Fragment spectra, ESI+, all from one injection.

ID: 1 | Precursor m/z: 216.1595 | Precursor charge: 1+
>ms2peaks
97.066=0.09 <C6H9O+>
103.980=0.16
135.116=0.09 <C10H15+ (CH7NO3 lost)>
152.140=0.11
181.122=0.12 <C11H17O2+ (H2O + NH3 lost)>
198.150=1.00 <C11H20NO2+ (H2O lost)>
199.142=0.07
$$$$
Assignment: Likely formula C11H21NO3 ([M+H]+, ion C11H22NO3+). Eluted at 3.4 min.

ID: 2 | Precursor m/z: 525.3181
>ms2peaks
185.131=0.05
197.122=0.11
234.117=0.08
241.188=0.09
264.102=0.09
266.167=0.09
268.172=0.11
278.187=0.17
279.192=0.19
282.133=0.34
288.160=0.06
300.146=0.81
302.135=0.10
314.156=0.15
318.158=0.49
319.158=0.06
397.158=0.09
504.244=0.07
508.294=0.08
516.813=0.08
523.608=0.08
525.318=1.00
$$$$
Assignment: No annotation. Eluted at 4.1 min.

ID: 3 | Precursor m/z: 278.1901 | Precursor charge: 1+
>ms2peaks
80.949=0.02
91.056=0.05 <C7H7+>
105.068=0.04 <C8H9+>
177.070=0.03 <C14H9+>
178.076=0.05
179.089=0.04
191.089=0.07
192.086=0.03
204.095=0.04
205.092=0.05
217.103=0.05
218.114=0.06
233.130=0.23 <C18H17+ (C2H7N lost)>
234.151=0.03
236.910=0.04
278.190=1.00 <C20H24N+ precursor>
$$$$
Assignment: Ion formula C20H24N+; adduct and structure open. Eluted at 4.2 min.

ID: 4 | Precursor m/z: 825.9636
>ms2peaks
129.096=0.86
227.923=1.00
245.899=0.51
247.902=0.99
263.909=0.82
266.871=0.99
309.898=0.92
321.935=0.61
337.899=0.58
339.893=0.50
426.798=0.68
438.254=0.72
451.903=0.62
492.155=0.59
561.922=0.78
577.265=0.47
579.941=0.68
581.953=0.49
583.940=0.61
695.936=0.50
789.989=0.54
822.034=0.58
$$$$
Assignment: No annotation. Eluted at 4.5 min.

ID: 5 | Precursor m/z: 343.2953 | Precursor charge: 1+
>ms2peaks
172.968=0.04
185.995=0.03
240.233=1.00 <C15H30NO+>
241.164=0.02
241.237=0.16
259.189=0.03
301.237=0.03
319.142=0.02
$$$$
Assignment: Ion formula C19H39N2O3+; adduct and structure open. Class: Carboxylic acids and derivatives. Eluted at 4.6 min.

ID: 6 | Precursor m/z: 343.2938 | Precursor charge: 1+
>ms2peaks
116.071=0.06 <C5H10NO2+>
240.180=0.06
240.230=1.00 <C15H30NO+>
241.233=0.18
343.289=0.21
$$$$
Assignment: Ion formula C19H39N2O3+; adduct and structure open. Class: Carboxylic acids and derivatives. Eluted at 4.7 min.

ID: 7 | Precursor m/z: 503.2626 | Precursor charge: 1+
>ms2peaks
263.125=1.00
264.126=0.19
281.134=0.38 <C13H22NaO5+>
282.133=0.04
304.152=0.04
$$$$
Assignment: Ion formula C26H40NaO8+; adduct and structure open. Eluted at 5.0 min.

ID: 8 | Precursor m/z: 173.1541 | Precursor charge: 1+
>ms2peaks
89.059=0.08
97.100=0.07 <C7H13+ (C3H8O2 lost)>
103.075=0.31 <C5H11O2+ (C5H10 lost)>
111.120=0.10
173.153=1.00 <C10H21O2+ precursor>
$$$$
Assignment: Likely formula C10H20O2 ([M+H]+, ion C10H21O2+). Eluted at 5.5 min.
Chance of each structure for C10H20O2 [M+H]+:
Methyl nonanoate, CCCCCCCCC(=O)OC (0.38)
Capric acid, CCCCCCCCCC(=O)O (0.14)
2-Methylbutyl 2-methylbutanoate, CCC(C)COC(=O)C(C)CC (0.06)
Pentyl 3-methylbutanoate, CCCCCOC(=O)CC(C)C (0.04)
something else (0.38)

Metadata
Organism: Staphylococcus aureus
Instrument: maXis
Material: bacterial isolate extract
Extract: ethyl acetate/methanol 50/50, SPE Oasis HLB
Clinical group: atopic dermatitis
Dataset: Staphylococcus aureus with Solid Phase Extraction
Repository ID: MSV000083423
